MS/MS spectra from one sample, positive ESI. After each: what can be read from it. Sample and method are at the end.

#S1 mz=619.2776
[69.0704, 3]
[122.0605, 21] (C7H8NO+)
[140.0712, 89] (C7H10NO2+)
[141.0744, 4]
[146.0605, 5] (C9H8NO+)
[148.0762, 95] (C9H10NO+)
[149.0794, 7]
[174.0559, 4]
[180.1024, 13] (C10H14NO2+)
[190.0505, 4]
[229.1338, 8] (C14H17N2O+)
[271.1446, 6] (C16H19N2O2+)
[287.1396, 100] (C16H19N2O3+)
[288.1429, 16]
[289.1554, 64] (C16H21N2O3+)
[290.1586, 10]
[313.1189, 4]
[315.1692, 3]
[329.1840, 5]
[392.1978, 4] (C23H26N3O3+)
[434.2085, 12] (C25H28N3O4+)
[435.2139, 8] (C22H31N2O7+)
ID: C33H39N4O8+; most likely C33H38N4O8 as [M+H]+. No structure assigned. Class: Tetrapyrroles and derivatives. Retention time: 3.6 min.
Possible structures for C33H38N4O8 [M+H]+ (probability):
  0.19 C=CC1=C(C)C(Cc2[nH]c(C3c4[nH]c(CC5NC(=O)C(C)=C5CCO)c(C)c4C(=O)C3C(=O)O)c(CCC(=O)O)c2C)NC1=O (in silico)
  0.81 none of these

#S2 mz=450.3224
[76.0397, 10] (C2H6NO2+)
[81.0703, 10] (C6H9+)
[85.0651, 7] (C5H9O+)
[95.0858, 12] (C7H11+)
[105.0703, 7] (C8H9+)
[107.0858, 10] (C8H11+)
[109.1015, 6] (C8H13+)
[119.0861, 6] (C9H11+)
[121.1018, 9] (C9H13+)
[133.1018, 7] (C10H13+)
[135.1173, 7] (C10H15+)
[149.1329, 7] (C11H17+)
[159.1173, 8] (C12H15+)
[160.0761, 100] (C10H10NO+)
[161.1331, 9] (C12H17+)
[180.1026, 9] (C10H14NO2+)
[201.1649, 6] (C15H21+)
[215.1796, 9] (C16H23+)
[293.1868, 7]
[321.2589, 6] (C24H33+)
[339.2688, 9] (C24H35O+)
[414.3010, 24] (C26H40NO3+)
ID: The ion is C26H44NO5+. Class: Steroids and steroid derivatives. Retention time: 4.3 min.

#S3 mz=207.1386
[67.0547, 3]
[69.0704, 3]
[79.0546, 6] (C6H7+)
[81.0702, 3]
[84.9600, 26]
[91.0545, 10] (C7H7+)
[93.0701, 33] (C7H9+)
[95.0858, 8] (C7H11+)
[105.0702, 26] (C8H9+)
[119.0860, 21] (C9H11+)
[125.9868, 9]
[131.0862, 8] (C10H11+)
[133.1017, 100] (C10H13+)
[134.1051, 13]
[143.9973, 6]
[147.1170, 2]
[161.1328, 17] (C12H17+)
[162.1363, 4]
[171.1173, 6] (C13H15+)
[189.1282, 13] (C13H17O+)
[190.1316, 3]
[207.1389, 10] (C13H19O2+ (precursor))
ID: The ion is C13H19O2+. Retention time: 4.3 min.

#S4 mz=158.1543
[55.9350, 1]
[57.0705, 8] (C4H9+)
[72.9375, 1]
[78.9974, 1]
[86.0968, 1]
[90.9479, 1]
[90.9769, 5]
[97.0079, 1]
[102.0916, 37] (C5H12NO+)
[103.0950, 2]
[106.9923, 3]
[112.1124, 1]
[113.9641, 5]
[115.9796, 1]
[116.1074, 1]
[125.0030, 2]
[128.9513, 1]
[131.9748, 2]
[135.9459, 1]
[158.1543, 100] (C9H20NO+ (precursor))
ID: The ion is C9H20NO+. Retention time: 4.1 min.

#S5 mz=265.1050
[55.0548, 5] (C4H7+)
[72.0812, 74] (C4H10N+)
[73.0845, 4]
[98.0603, 3] (C5H8NO+)
[100.0759, 4] (C5H10NO+)
[107.0494, 2]
[118.0866, 1]
[119.0861, 1]
[120.0812, 10]
[121.1015, 2]
[122.0717, 9] (C6H8N3+)
[144.0483, 2]
[166.0867, 12]
[167.0897, 1]
[187.0760, 2]
[189.0553, 5]
[190.0586, 1]
[202.0871, 1]
[220.0973, 1]
[229.0867, 2]
[247.0972, 2]
[265.1052, 100] (C10H13N6O3+ (precursor))
ID: Level 4: C10H12N6O3 | [M+H]+. Retention time: 2.7 min.

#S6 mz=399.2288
[83.0857, 1]
[107.0494, 32] (C7H7O+)
[108.0528, 3]
[108.0810, 16] (C7H10N+)
[126.0918, 4]
[150.0918, 14] (C9H12NO+)
[151.0950, 1]
[166.0868, 2]
[168.1023, 100] (C9H14NO2+)
[169.1056, 10]
[180.1024, 3]
[200.1290, 1]
[233.1652, 1]
[274.1442, 13] (C16H20NO3+)
[275.1484, 3]
[275.1758, 15] (C16H23N2O2+)
[276.1793, 3]
[293.1864, 37] (C16H25N2O3+)
[294.1900, 7]
[399.2283, 2] (C23H31N2O4+ (precursor))
ID: C23H31N2O4+; most likely C23H30N2O4 as [M+H]+. No structure assigned. Retention time: 3.8 min.

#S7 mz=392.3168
[81.0702, 27] (C6H9+)
[95.0857, 24] (C7H11+)
[107.0858, 19] (C8H11+)
[109.1015, 25] (C8H13+)
[119.0859, 11] (C9H11+)
[121.1016, 20] (C9H13+)
[133.1017, 15] (C10H13+)
[135.1173, 23] (C10H15+)
[147.1173, 25] (C11H15+)
[149.0238, 13] (C8H5O3+)
[149.1329, 20] (C11H17+)
[161.1328, 20] (C12H17+)
[163.1484, 16] (C12H19+)
[175.1487, 13] (C13H19+)
[215.1799, 19] (C16H23+)
[247.1697, 16] (C16H23O2+)
[261.1854, 12] (C17H25O2+)
[357.2795, 75] (C24H37O2+)
[358.2830, 22]
[374.3061, 100] (C24H40NO2+)
[375.3095, 28]
[392.3167, 31] (C24H42NO3+ (precursor))
ID: The ion is C24H42NO3+. Class: Steroids and steroid derivatives. Retention time: 4.0 min.

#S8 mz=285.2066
[67.0548, 15] (C5H7+)
[79.0545, 12] (C6H7+)
[81.0702, 16] (C6H9+)
[91.0544, 15] (C7H7+)
[93.0701, 35] (C7H9+)
[95.0857, 18] (C7H11+)
[105.0703, 11] (C8H9+)
[107.0859, 26] (C8H11+)
[109.1016, 11] (C8H13+)
[112.0760, 38]
[119.0860, 16] (C9H11+)
[121.1016, 57] (C9H13+)
[131.0859, 13] (C10H11+)
[133.1016, 15] (C10H13+)
[135.1173, 20] (C10H15+)
[147.1172, 16] (C11H15+)
[213.1645, 11] (C16H21+)
[231.1747, 10] (C16H23O+)
[240.1963, 25]
[249.1854, 100] (C16H25O2+)
[250.1889, 19]
[285.2046, 31] (C16H29O4+ (precursor))
ID: The ion is C16H29O4+. Retention time: 3.9 min.

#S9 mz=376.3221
[67.0547, 28] (C5H7+)
[81.0702, 73] (C6H9+)
[83.0859, 26] (C6H11+)
[86.0967, 41] (C5H12N+)
[93.0702, 33] (C7H9+)
[95.0858, 100] (C7H11+)
[107.0859, 37] (C8H11+)
[109.1016, 69] (C8H13+)
[119.0860, 30] (C9H11+)
[121.1018, 66] (C9H13+)
[123.1175, 22] (C9H15+)
[133.1018, 21] (C10H13+)
[135.1173, 65] (C10H15+)
[147.1175, 19] (C11H15+)
[149.1328, 54] (C11H17+)
[163.1485, 41] (C12H19+)
[341.2120, 22]
[359.2204, 37]
[359.2589, 23]
[359.2951, 48] (C24H39O2+)
[360.2985, 21]
[376.3219, 94] (C24H42NO2+ (precursor))
ID: C24H42NO2+; most likely C24H41NO2 as [M+H]+. No structure assigned. Class: Steroids and steroid derivatives. Retention time: 4.4 min.
Possible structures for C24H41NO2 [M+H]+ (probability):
  0.11 CC(CCC(=O)O)C1CCC2C3CCC4CC(N)CCC4(C)C3CCC12C (in silico)
  0.04 CC(CCC(=O)O)C1C(N)CC2C3CCC4CCCCC4(C)C3CCC21C
  0.03 CC(C(N)CC(=O)O)C1CCC2C3CCC4CCCCC4(C)C3CCC12C
  0.03 CC(CCC(=O)ON)C1CCC2C3CCC4CCCCC4(C)C3CCC12C
  0.79 none of these

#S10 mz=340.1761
[55.0549, 21] (C4H7+)
[56.0582, 1]
[83.0858, 33] (C6H11+)
[84.0892, 2]
[126.0919, 100] (C7H12NO+)
[127.0952, 8]
[137.0604, 5] (C8H9O2+)
[151.0759, 1]
[165.0552, 6] (C9H9O3+)
[183.0658, 2]
[194.1186, 2]
[197.0817, 7] (C10H13O4+)
[215.0923, 2]
[263.1284, 1]
[308.1500, 1]
[340.1761, 4] (C17H26NO6+ (precursor))
ID: Tentative composition C17H26NO6+. Retention time: 3.4 min.

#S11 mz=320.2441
[67.0547, 4]
[81.0702, 5] (C6H9+)
[83.0859, 3]
[91.0544, 4] (C7H7+)
[93.0701, 9] (C7H9+)
[95.0857, 5] (C7H11+)
[107.0859, 7] (C8H11+)
[109.1017, 3]
[121.1016, 18] (C9H13+)
[133.1018, 6] (C10H13+)
[135.1174, 6] (C10H15+)
[137.0966, 5] (C9H13O+)
[147.1175, 4] (C11H15+)
[151.1123, 4] (C10H15O+)
[153.0914, 4]
[213.1645, 6]
[231.1748, 8] (C16H23O+)
[249.1855, 100] (C16H25O2+)
[250.1888, 20]
[267.1961, 21] (C16H27O3+)
[268.1994, 5]
[285.2070, 5] (C16H29O4+)
ID: C16H34NO5+; most likely C16H30O5 as [M+NH4]+. No structure assigned. Retention time: 3.9 min.

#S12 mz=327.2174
[67.0547, 53] (C5H7+)
[69.0703, 65] (C5H9+)
[81.0702, 71] (C6H9+)
[83.0859, 38] (C6H11+)
[85.0651, 53] (C5H9O+)
[93.0701, 58] (C7H9+)
[95.0858, 58] (C7H11+)
[100.0759, 69]
[107.0858, 63] (C8H11+)
[109.1016, 54] (C8H13+)
[111.0808, 46] (C7H11O+)
[125.0966, 41] (C8H13O+)
[135.1175, 100] (C10H15+)
[147.1173, 40] (C11H15+)
[153.1279, 42] (C10H17O+)
[157.1227, 43] (C9H17O2+)
[207.1388, 41] (C13H19O2+)
[217.1444, 38] (C11H21O4+)
[275.2012, 50]
[291.1956, 60] (C18H27O3+)
[293.2118, 87]
[327.2176, 51] (C18H31O5+ (precursor))
ID: The ion is C18H31O5+. Retention time: 4.1 min.

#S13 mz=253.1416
[67.0548, 5] (C5H7+)
[69.0704, 4] (C5H9+)
[81.0703, 5] (C6H9+)
[83.0495, 3] (C5H7O+)
[83.0858, 3] (C6H11+)
[93.0703, 4] (C7H9+)
[95.0858, 5] (C7H11+)
[97.1015, 4] (C7H13+)
[105.0702, 18] (C8H9+)
[107.0857, 3] (C8H11+)
[109.1015, 3] (C8H13+)
[119.0861, 3] (C9H11+)
[121.1017, 3] (C9H13+)
[123.0810, 3] (C8H11O+)
[133.1017, 5] (C10H13+)
[151.1119, 3] (C10H15O+)
[161.1329, 4] (C12H17+)
[208.1704, 8]
[217.1229, 4]
[235.1339, 2]
[236.1647, 6]
[253.1416, 100] (C12H22NaO4+ (precursor))
ID: The ion is C12H22NaO4+. Another ion of the same compound would help confirm this. Retention time: 3.9 min.

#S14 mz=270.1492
[55.0548, 13] (C4H7+)
[81.0702, 8] (C6H9+)
[83.0494, 6] (C5H7O+)
[86.0967, 9] (C5H12N+)
[93.0701, 7] (C7H9+)
[95.0858, 8] (C7H11+)
[101.0600, 12] (C5H9O2+)
[105.0702, 6] (C8H9+)
[107.0858, 8] (C8H11+)
[123.0809, 7] (C8H11O+)
[135.0809, 14] (C9H11O+)
[147.1174, 6] (C11H15+)
[170.0970, 38] (C12H12N+)
[171.1003, 7]
[172.0762, 15] (C11H10NO+)
[173.1330, 6] (C13H17+)
[179.1072, 15] (C11H15O2+)
[210.0591, 7]
[224.1285, 7]
[235.1696, 6]
[254.0790, 11]
[270.1494, 100] (C17H20NO2+ (precursor))
ID: The ion is C17H20NO2+. Retention time: 2.7 min.

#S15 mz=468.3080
[67.0547, 6] (C5H7+)
[69.0704, 5] (C5H9+)
[81.0702, 8] (C6H9+)
[83.0858, 7] (C6H11+)
[93.0701, 6] (C7H9+)
[95.0858, 6] (C7H11+)
[97.1015, 6] (C7H13+)
[107.0860, 7] (C8H11+)
[109.1015, 8] (C8H13+)
[110.0717, 58] (C5H8N3+)
[111.0557, 6] (C5H7N2O+)
[121.1016, 4] (C9H13+)
[125.0966, 9] (C8H13O+)
[126.0918, 8] (C7H12NO+)
[156.0772, 68] (C6H10N3O2+)
[157.0611, 15] (C6H9N2O3+)
[180.1025, 100] (C10H14NO2+)
[181.1059, 11]
[277.2166, 8] (C18H29O2+)
[345.1813, 6]
[422.3020, 7] (C23H40N3O4+)
[468.3076, 60] (C24H42N3O6+ (precursor))
ID: Tentative composition C24H42N3O6+. Retention time: 3.4 min.

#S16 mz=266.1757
[55.0549, 18] (C4H7+)
[59.0497, 4] (C3H7O+)
[83.0494, 7] (C5H7O+)
[101.0600, 26] (C5H9O2+)
[107.0494, 3] (C7H7O+)
[119.0861, 8] (C9H11+)
[121.0651, 2]
[121.1017, 2]
[122.0718, 11]
[123.0750, 4]
[136.0764, 5] (C8H10NO+)
[149.0966, 13] (C10H13O+)
[152.0709, 5] (C8H10NO2+)
[165.0550, 3] (C9H9O3+)
[166.1231, 66] (C10H16NO+)
[167.1263, 7]
[167.1548, 3]
[203.1080, 2]
[231.1387, 2]
[234.1109, 4]
[249.1479, 2]
[266.1757, 100] (C15H24NO3+ (precursor))
ID: The ion is C15H24NO3+. Retention time: 3.0 min.

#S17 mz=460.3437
[67.0547, 3]
[81.0702, 8] (C6H9+)
[93.0702, 8] (C7H9+)
[95.0857, 6] (C7H11+)
[96.0810, 9] (C6H10N+)
[97.0653, 3]
[107.0860, 3]
[109.1016, 3]
[119.0860, 3]
[121.1017, 4] (C9H13+)
[124.1126, 100] (C8H14N+)
[125.1161, 12]
[130.0657, 11] (C9H8N+)
[135.1175, 3]
[142.1232, 19] (C8H16NO+)
[145.1018, 3]
[238.1445, 4] (C13H20NO3+)
[269.1908, 4] (C19H25O+)
[273.1242, 4]
[333.1454, 9]
[442.3330, 5] (C28H44NO3+)
[460.3435, 12] (C28H46NO4+ (precursor))
ID: Level 4: C28H46NO4+. Retention time: 4.0 min.

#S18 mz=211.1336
[67.0547, 17] (C5H7+)
[69.0704, 13] (C5H9+)
[79.0546, 9] (C6H7+)
[81.0702, 57] (C6H9+)
[83.0858, 10] (C6H11+)
[91.0545, 24] (C7H7+)
[93.0702, 11] (C7H9+)
[95.0857, 12] (C7H11+)
[97.0651, 16] (C6H9O+)
[105.0703, 35] (C8H9+)
[107.0859, 17] (C8H11+)
[109.0652, 9] (C7H9O+)
[119.0860, 35] (C9H11+)
[121.1017, 24] (C9H13+)
[123.1173, 30] (C9H15+)
[129.0704, 8] (C10H9+)
[133.1017, 14] (C10H13+)
[147.1174, 100] (C11H15+)
[148.1207, 11]
[157.1016, 26] (C12H13+)
[165.1279, 22] (C11H17O+)
[175.1124, 23] (C12H15O+)
ID: The ion is C12H19O3+. Retention time: 3.6 min.

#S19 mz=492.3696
[69.0704, 11] (C5H9+)
[81.0702, 17] (C6H9+)
[93.0701, 11] (C7H9+)
[95.0857, 19] (C7H11+)
[99.0807, 8] (C6H11O+)
[105.0702, 8] (C8H9+)
[107.0858, 13] (C8H11+)
[109.1015, 14] (C8H13+)
[119.0860, 8] (C9H11+)
[121.1015, 11] (C9H13+)
[133.1017, 10] (C10H13+)
[135.1172, 13] (C10H15+)
[145.1018, 10] (C11H13+)
[149.0965, 24] (C10H13O+)
[159.1170, 9] (C12H15+)
[160.0761, 8] (C10H10NO+)
[163.1123, 8] (C11H15O+)
[165.0913, 22] (C10H13O2+)
[180.1024, 45] (C10H14NO2+)
[189.1281, 20] (C13H17O+)
[202.0871, 15] (C12H12NO2+)
[492.3696, 100] (C29H50NO5+ (precursor))
ID: The ion is C29H50NO5+. Retention time: 4.4 min.

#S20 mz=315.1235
[81.0702, 3]
[93.0701, 4]
[105.0702, 5] (C8H9+)
[107.0495, 17] (C7H7O+)
[121.0652, 32] (C8H9O+)
[122.0685, 6]
[123.0445, 17] (C7H7O2+)
[133.0653, 100] (C9H9O+)
[134.0686, 10]
[145.0289, 25] (C9H5O2+)
[145.0653, 8] (C10H9O+)
[146.0323, 5]
[149.0601, 10] (C9H9O2+)
[165.0552, 9] (C9H9O3+)
[177.0552, 92] (C10H9O3+)
[178.0585, 19]
[203.1072, 3]
[263.1283, 4]
[279.1022, 10] (C18H15O3+)
[297.1122, 15] (C18H17O4+)
[298.1166, 4]
[315.1218, 3] (C18H19O5+ (precursor))
ID: The ion is C18H19O5+. Retention time: 3.3 min.

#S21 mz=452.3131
[81.0701, 6] (C6H9+)
[83.0608, 5] (C4H7N2+)
[83.0857, 4] (C6H11+)
[84.0811, 4] (C5H10N+)
[95.0606, 13] (C5H7N2+)
[95.0857, 6] (C7H11+)
[109.1016, 4] (C8H13+)
[110.0717, 97] (C5H8N3+)
[111.0750, 4]
[112.0874, 7] (C5H10N3+)
[119.0860, 4]
[133.1017, 4]
[146.0605, 4] (C9H8NO+)
[156.0772, 41] (C6H10N3O2+)
[180.1022, 9] (C10H14NO2+)
[326.1594, 5]
[327.1349, 18]
[328.1185, 4]
[328.1379, 4]
[406.3074, 18] (C23H40N3O3+)
[407.3125, 5]
[452.3130, 100] (C24H42N3O5+ (precursor))
ID: C24H42N3O5+; most likely C24H41N3O5 as [M+H]+. No structure assigned. Class: Carboxylic acids and derivatives. Retention time: 3.6 min.
Possible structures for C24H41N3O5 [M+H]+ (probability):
  0.12 O=C(O)CCCCCCCCCCCCCCCCC(=O)NC(Cc1cnc[nH]1)C(=O)O (in silico)
  0.04 O=C(CCCCCCCC1OC1CCCCCCCCO)NC(Cc1cnc[nH]1)C(=O)O (in silico)
  0.84 none of these

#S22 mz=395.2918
[58.0657, 6] (C3H8N+)
[67.0547, 11] (C5H7+)
[70.0656, 100] (C4H8N+)
[81.0702, 15] (C6H9+)
[87.0919, 44] (C4H11N2+)
[88.0760, 14] (C4H10NO+)
[95.0858, 9] (C7H11+)
[107.0860, 6] (C8H11+)
[109.1015, 6] (C8H13+)
[119.0860, 7] (C9H11+)
[147.0809, 6] (C10H11O+)
[175.0761, 7] (C11H11O2+)
[180.1026, 7] (C10H14NO2+)
[245.1907, 9] (C17H25O+)
[272.1293, 6]
[330.2437, 25] (C21H32NO2+)
[331.2473, 7]
[359.2704, 37] (C22H35N2O2+)
[360.2739, 9]
[377.2809, 46] (C22H37N2O3+)
[378.2844, 14]
[395.2912, 19] (C22H39N2O4+ (precursor))
ID: C22H39N2O4+; most likely C22H38N2O4 as [M+H]+. No structure assigned. Retention time: 3.9 min.

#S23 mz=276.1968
[55.0548, 4] (C4H7+)
[67.0546, 3] (C5H7+)
[81.0702, 6] (C6H9+)
[93.0701, 5] (C7H9+)
[95.0857, 5] (C7H11+)
[101.0600, 5] (C5H9O2+)
[109.1015, 3] (C8H13+)
[112.0761, 4] (C6H10NO+)
[121.1015, 4] (C9H13+)
[124.0761, 5] (C7H10NO+)
[132.0120, 3]
[135.1173, 3] (C10H15+)
[161.1329, 3] (C12H17+)
[176.1438, 22] (C12H18N+)
[177.1280, 3] (C12H17O+)
[177.1641, 4] (C13H21+)
[187.1485, 3] (C14H19+)
[205.1228, 5] (C13H17O2+)
[223.1698, 4] (C14H23O2+)
[230.1180, 8]
[232.1335, 3] (C14H18NO2+)
[276.1963, 100] (C17H26NO2+ (precursor))
ID: The ion is C17H26NO2+. Retention time: 3.0 min.

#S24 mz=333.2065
[81.0702, 30] (C6H9+)
[93.0702, 46] (C7H9+)
[95.0858, 54] (C7H11+)
[105.0703, 25] (C8H9+)
[109.1015, 23] (C8H13+)
[119.0860, 31] (C9H11+)
[121.0653, 68] (C8H9O+)
[121.1016, 53] (C9H13+)
[133.0654, 80] (C9H9O+)
[133.1017, 23] (C10H13+)
[145.1017, 27] (C11H13+)
[147.0810, 100] (C10H11O+)
[149.0602, 57] (C9H9O2+)
[149.0966, 29] (C10H13O+)
[175.1123, 26] (C12H15O+)
[210.1131, 27]
[263.1650, 27] (C16H23O3+)
[271.1446, 32]
[273.1241, 27]
[287.2010, 29] (C19H27O2+)
[297.1858, 33] (C20H25O2+)
[315.1962, 62] (C20H27O3+)
ID: The ion is C20H29O4+. Retention time: 3.7 min.

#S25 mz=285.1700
[69.0703, 20] (C5H9+)
[73.0652, 21] (C4H9O+)
[97.0651, 13] (C6H9O+)
[115.0758, 100] (C6H11O2+)
[116.0791, 7]
[119.0860, 52] (C9H11+)
[121.1016, 11] (C9H13+)
[140.1439, 7]
[157.1015, 11] (C12H13+)
[159.1172, 84] (C12H15+)
[160.1205, 11]
[161.1328, 12] (C12H17+)
[163.1120, 12] (C11H15O+)
[175.1488, 8] (C13H19+)
[185.1331, 9] (C14H17+)
[187.1237, 18]
[189.1281, 7] (C13H17O+)
[203.1437, 94] (C14H19O+)
[204.1471, 17]
[221.1541, 20] (C14H21O2+)
[231.1385, 19] (C15H19O2+)
[249.1492, 8] (C15H21O3+)
ID: The ion is C15H25O5+. Retention time: 2.8 min.

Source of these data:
Source: Homo sapiens
Mass spectrometer: Q Exactive
Extract: methanol-water (1:1)
Material form: lyophilized
Method: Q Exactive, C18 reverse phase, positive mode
Material: feces
Treatment: vegan diet
Dataset: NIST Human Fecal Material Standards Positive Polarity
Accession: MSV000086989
